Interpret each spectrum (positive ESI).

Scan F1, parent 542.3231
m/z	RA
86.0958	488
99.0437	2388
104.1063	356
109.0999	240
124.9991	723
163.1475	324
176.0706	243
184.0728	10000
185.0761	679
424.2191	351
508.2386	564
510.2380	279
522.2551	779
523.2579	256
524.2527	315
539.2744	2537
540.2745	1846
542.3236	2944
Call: Level 3: LPC 20:5 | C28H48NO7P | [M+H]+. tR 525 s.
Peak assignments: m/z 542.3236 C28H49NO7P+ precursor; m/z 184.0728 C5H15NO4P+; m/z 124.9991 C2H6O4P+; m/z 99.0437 C5H7O2+; m/z 86.0958 C5H12N+

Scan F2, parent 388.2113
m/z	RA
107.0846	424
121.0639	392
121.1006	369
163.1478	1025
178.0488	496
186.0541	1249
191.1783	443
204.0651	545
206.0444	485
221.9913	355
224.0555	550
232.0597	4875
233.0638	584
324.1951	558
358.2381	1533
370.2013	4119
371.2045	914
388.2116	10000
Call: Ion C22H30NO5+, likely [M+H]+ of C22H29NO5; structure open. tR 527 s.
Peak assignments: m/z 388.2116 C22H30NO5+ precursor; m/z 370.2013 C22H28NO4+; m/z 324.1951 C21H26NO2+; m/z 232.0597 C12H10NO4+; m/z 224.0555 C10H10NO5+; m/z 206.0444 C10H8NO4+; m/z 204.0651 C11H10NO3+; m/z 191.1783 C14H23+; m/z 186.0541 C11H8NO2+; m/z 178.0488 C9H8NO3+; m/z 163.1478 C12H19+; m/z 121.1006 C9H13+; m/z 121.0639 C8H9O+; m/z 107.0846 C8H11+

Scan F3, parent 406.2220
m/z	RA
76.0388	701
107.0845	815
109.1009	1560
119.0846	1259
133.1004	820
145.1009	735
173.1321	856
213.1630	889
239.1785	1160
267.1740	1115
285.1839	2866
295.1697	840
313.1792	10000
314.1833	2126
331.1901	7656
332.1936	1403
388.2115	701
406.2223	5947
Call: Ion formula C22H32NO6+; adduct and structure open. tR 518 s.
Peak assignments: m/z 406.2223 C22H32NO6+ precursor; m/z 388.2115 C22H30NO5+; m/z 331.1901 C20H27O4+; m/z 313.1792 C20H25O3+; m/z 295.1697 C20H23O2+; m/z 285.1839 C19H25O2+; m/z 267.1740 C19H23O+; m/z 239.1785 C18H23+; m/z 213.1630 C16H21+; m/z 173.1321 C13H17+; m/z 145.1009 C11H13+; m/z 133.1004 C10H13+; m/z 119.0846 C9H11+; m/z 109.1009 C8H13+; m/z 107.0845 C8H11+; m/z 76.0388 C2H6NO2+

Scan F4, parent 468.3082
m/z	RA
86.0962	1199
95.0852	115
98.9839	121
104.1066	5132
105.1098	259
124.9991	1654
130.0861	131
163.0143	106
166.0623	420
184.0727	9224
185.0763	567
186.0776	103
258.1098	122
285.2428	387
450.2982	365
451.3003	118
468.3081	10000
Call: LPC 14:0, C22H46NO7P, [M+H]+; lysophosphatidylcholine by its class-specific fragments. tR 518 s.
Peak assignments: m/z 468.3081 C22H47NO7P+ precursor; m/z 285.2428 C17H33O3+; m/z 184.0727 C5H15NO4P+; m/z 166.0623 C5H13NO3P+; m/z 124.9991 C2H6O4P+; m/z 104.1066 C5H14NO+; m/z 86.0962 C5H12N+

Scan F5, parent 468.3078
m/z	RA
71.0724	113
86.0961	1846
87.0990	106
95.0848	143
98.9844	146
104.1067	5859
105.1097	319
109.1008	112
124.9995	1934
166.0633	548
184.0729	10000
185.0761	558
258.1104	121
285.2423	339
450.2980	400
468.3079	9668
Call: lysophosphatidylcholine; LPC 14:0; C22H46NO7P; [M+H]+. tR 520 s.
Peak assignments: m/z 468.3079 C22H47NO7P+ precursor; m/z 450.2980 C22H45NO6P+; m/z 184.0729 C5H15NO4P+; m/z 124.9995 C2H6O4P+; m/z 104.1067 C5H14NO+; m/z 86.0961 C5H12N+

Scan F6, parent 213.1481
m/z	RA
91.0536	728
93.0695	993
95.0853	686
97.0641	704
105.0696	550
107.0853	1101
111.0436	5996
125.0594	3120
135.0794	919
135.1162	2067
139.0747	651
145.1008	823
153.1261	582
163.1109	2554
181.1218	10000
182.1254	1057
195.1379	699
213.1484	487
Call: Ion formula C12H21O3+; adduct and structure open. tR 525 s.
Peak assignments: m/z 195.1379 C12H19O2+; m/z 181.1218 C11H17O2+; m/z 163.1109 C11H15O+; m/z 153.1261 C10H17O+; m/z 145.1008 C11H13+; m/z 139.0747 C8H11O2+; m/z 135.1162 C10H15+; m/z 135.0794 C9H11O+; m/z 125.0594 C7H9O2+; m/z 111.0436 C6H7O2+; m/z 107.0853 C8H11+; m/z 105.0696 C8H9+; m/z 97.0641 C6H9O+; m/z 95.0853 C7H11+; m/z 93.0695 C7H9+; m/z 91.0536 C7H7+

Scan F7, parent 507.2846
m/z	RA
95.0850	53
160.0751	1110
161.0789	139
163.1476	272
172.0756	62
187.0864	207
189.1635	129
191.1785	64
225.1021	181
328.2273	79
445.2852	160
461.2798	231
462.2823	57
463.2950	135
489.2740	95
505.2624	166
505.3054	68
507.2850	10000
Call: Tentative composition C30H39N2O5+. tR 515 s.
Peak assignments: m/z 507.2850 C30H39N2O5+ precursor; m/z 489.2740 C30H37N2O4+; m/z 463.2950 C29H39N2O3+; m/z 461.2798 C29H37N2O3+; m/z 445.2852 C29H37N2O2+; m/z 328.2273 C21H30NO2+; m/z 225.1021 C14H13N2O+; m/z 191.1785 C14H23+; m/z 189.1635 C14H21+; m/z 187.0864 C11H11N2O+; m/z 172.0756 C11H10NO+; m/z 163.1476 C12H19+; m/z 160.0751 C10H10NO+; m/z 95.0850 C7H11+

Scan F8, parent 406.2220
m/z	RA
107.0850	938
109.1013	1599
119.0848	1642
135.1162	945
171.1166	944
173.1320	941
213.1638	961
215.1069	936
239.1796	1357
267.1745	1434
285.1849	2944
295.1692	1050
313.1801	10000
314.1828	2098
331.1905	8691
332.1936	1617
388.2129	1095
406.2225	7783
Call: Ion formula C22H32NO6+; adduct and structure open. tR 520 s.
Peak assignments: m/z 406.2225 C22H32NO6+ precursor; m/z 331.1905 C20H27O4+; m/z 313.1801 C20H25O3+; m/z 295.1692 C20H23O2+; m/z 285.1849 C19H25O2+; m/z 267.1745 C19H23O+; m/z 239.1796 C18H23+; m/z 215.1069 C14H15O2+; m/z 213.1638 C16H21+; m/z 173.1320 C13H17+; m/z 171.1166 C13H15+; m/z 135.1162 C10H15+; m/z 119.0848 C9H11+; m/z 109.1013 C8H13+; m/z 107.0850 C8H11+

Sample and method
Organism: Dendrilla (sponge)
Preparation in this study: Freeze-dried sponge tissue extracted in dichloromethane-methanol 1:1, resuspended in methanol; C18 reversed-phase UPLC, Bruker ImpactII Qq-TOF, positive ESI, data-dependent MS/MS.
Extract: dichloromethane-methanol (1:1)
Material: frozen sponge tissue
Method: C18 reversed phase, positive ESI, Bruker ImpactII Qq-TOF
Setting: Solomon Islands
Dataset: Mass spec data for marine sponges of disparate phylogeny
Tags: Marine sponge, Natural products
Repository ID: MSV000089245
